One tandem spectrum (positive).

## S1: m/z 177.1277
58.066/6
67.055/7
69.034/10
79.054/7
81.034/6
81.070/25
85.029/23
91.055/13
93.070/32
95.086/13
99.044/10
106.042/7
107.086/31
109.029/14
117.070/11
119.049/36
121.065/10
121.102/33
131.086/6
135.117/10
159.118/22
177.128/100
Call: The ion is C12H17O+. Confidence 1.00. RT = 264 s.
Annotated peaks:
- 67.055 C5H7+
- 69.034 C4H5O+
- 79.054 C6H7+ (loss of C6H10O)
- 81.034 C5H5O+ (loss of C7H12)
- 81.070 C6H9+ (loss of C6H8O)
- 91.055 C7H7+ (loss of C5H10O)
- 93.070 C7H9+ (loss of C5H8O)
- 95.086 C7H11+ (loss of C5H6O)
- 106.042 C7H6O+•
- 107.086 C8H11+ (loss of C4H6O)
- 117.070 C9H9+ (loss of C3H8O)
- 119.049 C8H7O+ (loss of C4H10)
- 121.065 C8H9O+ (loss of C4H8)
- 121.102 C9H13+ (loss of C3H4O)
- 131.086 C10H11+ (loss of C2H6O)
- 135.117 C10H15+ (loss of C2H2O)
- 159.118 C12H15+ (loss of H2O)
- 177.128 precursor

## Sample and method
Source: Homo sapiens
Mass spectrometer: Q Exactive
Run details: time: 12:00 h; material: saliva; extract: 80% methanol
Project: SEED - Saliva Dataset
Tags: saliva, human, SEED
Repository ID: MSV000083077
